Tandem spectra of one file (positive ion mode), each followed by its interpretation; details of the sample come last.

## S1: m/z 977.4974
	productMz=337.251; intensity=6; ann=C24H33O+
	productMz=355.263; intensity=100; ann=C24H35O2+
	productMz=356.266; intensity=23
	productMz=373.274; intensity=80; ann=C24H37O3+
	productMz=374.277; intensity=18
-> The ion is C48H81O16S2+. (p = 1.00). Eluted at 224 s.
Structure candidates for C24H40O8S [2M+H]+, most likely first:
  13% Cholic acid 3-sulfate, CC(CCC(=O)O)C1CCC2C3C(O)CC4CC(OS(=O)(=O)O)CCC4(C)C3CC(O)C12C
  87% other

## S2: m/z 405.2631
	productMz=209.132; intensity=26
	productMz=227.143; intensity=17
	productMz=323.236; intensity=48; ann=C23H31O+
	productMz=333.221; intensity=33; ann=C24H29O+
	productMz=351.232; intensity=76; ann=C24H31O2+
	productMz=352.235; intensity=26
	productMz=369.242; intensity=100; ann=C24H33O3+
	productMz=370.246; intensity=34
	productMz=387.253; intensity=50; ann=C24H35O4+
	productMz=405.264; intensity=25; ann=C24H37O5+ (precursor)
-> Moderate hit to 3a-7,12-diketo-cholanic-acid, C1CC(O)CC2CC(=O)C3C(CC(=O)C4(C)C(C(C)CCC(=O)O)CCC34)C12C; C24H36O5 as [M+H]+. The formula is firmer than the structure. The spectrum does not separate it from CC(CCC(=O)O)C1CCC2C3C(=O)C(=O)C4CC(O)CCC4(C)C3CCC12C. Eluted at 228 s.

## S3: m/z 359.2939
	productMz=81.070; intensity=29; ann=C6H9+
	productMz=85.065; intensity=54; ann=C5H9O+
	productMz=95.086; intensity=32; ann=C7H11+
	productMz=105.070; intensity=23; ann=C8H9+
	productMz=107.085; intensity=26; ann=C8H11+
	productMz=109.102; intensity=33; ann=C8H13+
	productMz=213.164; intensity=28; ann=C16H21+
	productMz=227.180; intensity=28; ann=C17H23+
	productMz=341.284; intensity=100; ann=C24H37O+
	productMz=342.285; intensity=36
-> The ion is C24H39O2+. (p = 1.00). Eluted at 230 s.
Structure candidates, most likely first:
  17% CC(CCCO)C1CCC2=C3CCC4CC(O)CCC4(C)C3CC(O)C21C as [M+H-H2O]+
  7% 5beta-Cholane-3alpha,7alpha,12alpha,24-tetrol, CC(CCCO)C1CCC2C3C(O)CC4CC(O)CCC4(C)C3CC(O)C12C as [M+H-2H2O]+
  76% other

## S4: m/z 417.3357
	productMz=81.070; intensity=21; ann=C6H9+
	productMz=95.086; intensity=24; ann=C7H11+
	productMz=107.085; intensity=22; ann=C8H11+
	productMz=109.101; intensity=34; ann=C8H13+
	productMz=145.101; intensity=33; ann=C11H13+
	productMz=159.117; intensity=28; ann=C12H15+
	productMz=213.163; intensity=22; ann=C16H21+
	productMz=381.315; intensity=63; ann=C27H41O+
	productMz=399.326; intensity=100; ann=C27H43O2+
	productMz=400.329; intensity=34
-> The ion is C27H45O3+. (p = 1.00). Eluted at 231 s.

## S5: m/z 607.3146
	productMz=124.076; intensity=10; ann=C7H10NO+
	productMz=148.076; intensity=18; ann=C9H10NO+
	productMz=166.086; intensity=100; ann=C9H12NO2+
	productMz=167.090; intensity=7
	productMz=180.102; intensity=90; ann=C10H14NO2+
	productMz=181.105; intensity=10
	productMz=287.138; intensity=14; ann=C16H19N2O3+
	productMz=291.169; intensity=25; ann=C16H23N2O3+
	productMz=303.170; intensity=31; ann=C17H23N2O3+
	productMz=305.149; intensity=16; ann=C16H21N2O4+
-> Likely formula C33H42N4O7 ([M+H]+, ion C33H43N4O7+). (p = 0.92). Eluted at 231 s.

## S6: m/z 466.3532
	productMz=81.070; intensity=9; ann=C6H9+
	productMz=95.086; intensity=12; ann=C7H11+
	productMz=145.101; intensity=10; ann=C11H13+
	productMz=159.117; intensity=16; ann=C12H15+
	productMz=213.164; intensity=10; ann=C16H21+
	productMz=395.295; intensity=8; ann=C27H39O2+
	productMz=413.305; intensity=100; ann=C27H41O3+
	productMz=414.309; intensity=34
	productMz=431.316; intensity=33; ann=C27H43O4+
	productMz=432.320; intensity=11
-> Likely formula C27H44O5 ([M+NH4]+, ion C27H48NO5+). (p = 0.97). Eluted at 231 s.
Structure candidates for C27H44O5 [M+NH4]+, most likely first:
  15% CC(=CCCC(C)C1CCC2C3C(O)CC4CC(O)CCC4(C)C3CC(O)C12C)C(=O)O
  7% CC(CCC(O)C(C)C(=O)O)C1CCC2C3C(O)C=C4CC(O)CCC4(C)C3CCC12C
  78% other

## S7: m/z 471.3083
	productMz=95.086; intensity=31; ann=C7H11+
	productMz=107.086; intensity=27; ann=C8H11+
	productMz=119.085; intensity=35; ann=C9H11+
	productMz=187.148; intensity=30; ann=C14H19+
	productMz=189.164; intensity=34; ann=C14H21+
	productMz=201.164; intensity=72; ann=C15H21+
	productMz=205.159; intensity=45; ann=C14H21O+
	productMz=215.179; intensity=29; ann=C16H23+
	productMz=407.331; intensity=35
	productMz=471.308; intensity=100; ann=C27H44NaO5+ (precursor)
-> Likely formula C27H44O5 ([M+Na]+, ion C27H44NaO5+). Class: Steroids and steroid derivatives. Another ion of the same compound would help confirm this. (p = 0.91). Eluted at 232 s.

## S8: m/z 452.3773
	productMz=81.070; intensity=21; ann=C6H9+
	productMz=95.086; intensity=20; ann=C7H11+
	productMz=109.101; intensity=28; ann=C8H13+
	productMz=119.085; intensity=22; ann=C9H11+
	productMz=145.101; intensity=23; ann=C11H13+
	productMz=159.117; intensity=24; ann=C12H15+
	productMz=201.164; intensity=28; ann=C15H21+
	productMz=381.315; intensity=100; ann=C27H41O+
	productMz=382.317; intensity=32
	productMz=399.326; intensity=53; ann=C27H43O2+
-> Likely formula C27H46O4 ([M+NH4]+, ion C27H50NO4+). (p = 0.99). Eluted at 232 s.

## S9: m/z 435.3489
	productMz=81.070; intensity=54; ann=C6H9+
	productMz=95.086; intensity=52; ann=C7H11+
	productMz=107.086; intensity=37; ann=C8H11+
	productMz=109.101; intensity=42; ann=C8H13+
	productMz=145.101; intensity=43; ann=C11H13+
	productMz=159.117; intensity=52; ann=C12H15+
	productMz=201.164; intensity=61; ann=C15H21+
	productMz=255.210; intensity=37
	productMz=381.316; intensity=70; ann=C27H41O+
	productMz=399.327; intensity=100; ann=C27H43O2+
-> The ion is C27H47O4+. Class: Steroids and steroid derivatives. (p = 1.00). Eluted at 232 s.

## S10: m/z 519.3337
	productMz=145.101; intensity=34; ann=C11H13+
	productMz=173.132; intensity=40; ann=C13H17+
	productMz=175.148; intensity=54; ann=C13H19+
	productMz=185.132; intensity=39; ann=C14H17+
	productMz=187.148; intensity=50; ann=C14H19+
	productMz=205.159; intensity=52; ann=C14H21O+
	productMz=385.273; intensity=100; ann=C25H37O3+
	productMz=386.277; intensity=36
	productMz=437.304; intensity=37; ann=C29H41O3+
	productMz=455.316; intensity=72; ann=C29H43O4+
-> Best ion formula, uncertain: C30H47O7+. (p = 0.65). Eluted at 234 s.

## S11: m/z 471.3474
	productMz=119.085; intensity=49; ann=C9H11+
	productMz=177.164; intensity=34; ann=C13H21+
	productMz=187.148; intensity=46; ann=C14H19+
	productMz=189.164; intensity=64; ann=C14H21+
	productMz=201.164; intensity=100; ann=C15H21+
	productMz=203.179; intensity=49; ann=C15H23+
	productMz=205.159; intensity=71; ann=C14H21O+
	productMz=207.174; intensity=38; ann=C14H23O+
	productMz=407.331; intensity=45; ann=C29H43O+
	productMz=431.277; intensity=55
-> The ion is C30H47O4+. (p = 1.00). Eluted at 235 s.
Structure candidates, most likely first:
  30% euscaphic acid, CC1CCC2(C(=O)O)CCC3(C)C(=CCC4C5(C)CC(O)C(O)C(C)(C)C5CCC43C)C2C1(C)O as [M+H-H2O]+
  4% Goreishic acid I, CC1=C2C3=CCC4C5(C)CC(O)C(O)C(C)(C)C5CCC4(C)C3(C)CCC2(C(=O)O)CCC1C as [M+H]+
  3% 3-Oxopomolic acid, CC1CCC2(C(=O)O)CCC3(C)C(=CCC4C5(C)CCC(=O)C(C)(C)C5CCC43C)C2C1(C)O as [M+H]+
  63% other

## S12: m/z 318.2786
	productMz=58.066; intensity=14; ann=C3H8N+
	productMz=91.054; intensity=47; ann=C7H7+
	productMz=92.058; intensity=3
	productMz=226.217; intensity=25; ann=C14H28NO+
	productMz=227.220; intensity=4
	productMz=318.279; intensity=100; ann=C21H36NO+ (precursor)
-> Likely formula C21H36NO ([M]+, ion C21H36NO+). Class: Benzene and substituted derivatives. (p = 0.94). Eluted at 237 s.
Structure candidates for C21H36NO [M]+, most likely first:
  23% CC(=O)CCCCCCCCCC[N+](C)(C)Cc1ccccc1 (in silico)
  77% other

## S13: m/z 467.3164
	productMz=95.086; intensity=36; ann=C7H11+
	productMz=109.101; intensity=46; ann=C8H13+
	productMz=119.086; intensity=31; ann=C9H11+
	productMz=145.101; intensity=31; ann=C11H13+
	productMz=149.133; intensity=30; ann=C11H17+
	productMz=159.117; intensity=52; ann=C12H15+
	productMz=173.133; intensity=32; ann=C13H17+
	productMz=413.305; intensity=100; ann=C27H41O3+
	productMz=414.309; intensity=42
	productMz=467.321; intensity=45; ann=C30H43O4+ (precursor)
-> The ion is C30H43O4+. Another ion of the same compound would help confirm this. (p = 0.93). Eluted at 238 s.

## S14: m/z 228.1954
	productMz=67.055; intensity=30; ann=C5H7+
	productMz=69.070; intensity=22; ann=C5H9+
	productMz=81.070; intensity=47; ann=C6H9+
	productMz=83.086; intensity=42; ann=C6H11+
	productMz=95.086; intensity=100; ann=C7H11+
	productMz=97.101; intensity=31; ann=C7H13+
	productMz=109.101; intensity=64; ann=C8H13+
	productMz=133.101; intensity=20; ann=C10H13+
	productMz=175.148; intensity=64; ann=C13H19+
	productMz=193.159; intensity=26; ann=C13H21O+
-> The ion is C13H26NO2+. (p = 1.00). Eluted at 241 s.

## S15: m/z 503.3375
	productMz=145.101; intensity=48; ann=C11H13+
	productMz=159.117; intensity=55; ann=C12H15+
	productMz=161.132; intensity=38; ann=C12H17+
	productMz=173.132; intensity=39; ann=C13H17+
	productMz=175.148; intensity=62; ann=C13H19+
	productMz=187.148; intensity=100; ann=C14H19+
	productMz=189.164; intensity=66; ann=C14H21+
	productMz=201.163; intensity=36; ann=C15H21+
	productMz=205.159; intensity=64; ann=C14H21O+
	productMz=233.154; intensity=39; ann=C15H21O2+
-> The ion is C30H47O6+. Another ion of the same compound would help confirm this. (p = 0.96). Eluted at 249 s.

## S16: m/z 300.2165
	productMz=67.055; intensity=25; ann=C5H7+
	productMz=79.054; intensity=34; ann=C6H7+
	productMz=81.070; intensity=25; ann=C6H9+
	productMz=93.070; intensity=36; ann=C7H9+
	productMz=95.086; intensity=36; ann=C7H11+
	productMz=107.086; intensity=35; ann=C8H11+
	productMz=110.072; intensity=46
	productMz=121.101; intensity=25; ann=C9H13+
	productMz=163.148; intensity=100; ann=C12H19+
	productMz=283.173; intensity=43
-> Likely formula C16H26O4 ([M+NH4]+, ion C16H30NO4+). (p = 0.96). Eluted at 252 s.

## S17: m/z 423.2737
	productMz=93.070; intensity=14; ann=C7H9+
	productMz=95.086; intensity=18; ann=C7H11+
	productMz=159.117; intensity=14; ann=C12H15+
	productMz=335.236; intensity=21
	productMz=341.247; intensity=19
	productMz=353.247; intensity=44
	productMz=371.258; intensity=28
	productMz=389.268; intensity=100
	productMz=405.263; intensity=67; ann=C24H37O5+
	productMz=406.267; intensity=21
-> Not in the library, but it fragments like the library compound (CC(CCC(=O)OCC=CCO)C1CCC2C3C(=O)C(O)C4CC(O)CCC4(C)C3CCC12C) offset by -54.0470 = -C4H6. So [M+H]+ of C24H38O6. The scaffold is a hypothesis. Eluted at 254 s.

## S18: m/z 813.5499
	productMz=147.116; intensity=6; ann=C11H15+
	productMz=159.117; intensity=7; ann=C12H15+
	productMz=271.205; intensity=5; ann=C19H27O+
	productMz=335.237; intensity=25; ann=C24H31O+
	productMz=353.248; intensity=39; ann=C24H33O2+
	productMz=354.251; intensity=10
	productMz=371.258; intensity=33; ann=C24H35O3+
	productMz=372.262; intensity=10
	productMz=389.269; intensity=100; ann=C24H37O4+
	productMz=390.272; intensity=25
-> The ion is C48H77O10+. (p = 0.92). Eluted at 256 s.

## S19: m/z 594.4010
	productMz=95.086; intensity=17; ann=C7H11+
	productMz=159.092; intensity=24
	productMz=180.102; intensity=80; ann=C10H14NO2+
	productMz=188.071; intensity=100; ann=C11H10NO2+
	productMz=191.179; intensity=39; ann=C14H23+
	productMz=203.180; intensity=20; ann=C15H23+
	productMz=205.097; intensity=49
	productMz=231.138; intensity=36; ann=C15H19O2+
	productMz=439.321; intensity=34
	productMz=467.315; intensity=45; ann=C30H43O4+
-> The ion is C33H56NO8+. (p = 0.96). Eluted at 258 s.

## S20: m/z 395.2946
	productMz=81.070; intensity=46; ann=C6H9+
	productMz=95.086; intensity=18; ann=C7H11+
	productMz=97.101; intensity=11; ann=C7H13+
	productMz=143.086; intensity=12; ann=C11H11+
	productMz=145.101; intensity=18; ann=C11H13+
	productMz=157.101; intensity=41; ann=C12H13+
	productMz=159.117; intensity=14; ann=C12H15+
	productMz=197.132; intensity=12; ann=C15H17+
	productMz=211.148; intensity=12; ann=C16H19+
	productMz=395.294; intensity=100; ann=C27H39O2+ (precursor)
-> The ion is C27H39O2+. (p = 1.00). Eluted at 259 s.

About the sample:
Sample origin: Mus musculus
Mass spectrometer: Q Exactive
Preparation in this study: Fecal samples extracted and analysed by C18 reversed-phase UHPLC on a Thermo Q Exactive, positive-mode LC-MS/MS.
Latitude and longitude as deposited: 42.06 N, 87.67 W
Treatment: sleep disruption
Medium: high-fat diet
Strain: C57BL/6N
Time: before sleep disruption
Method: C18 RP UHPLC, Q Exactive, positive mode
Material: feces
Title: ONR MouseStudy
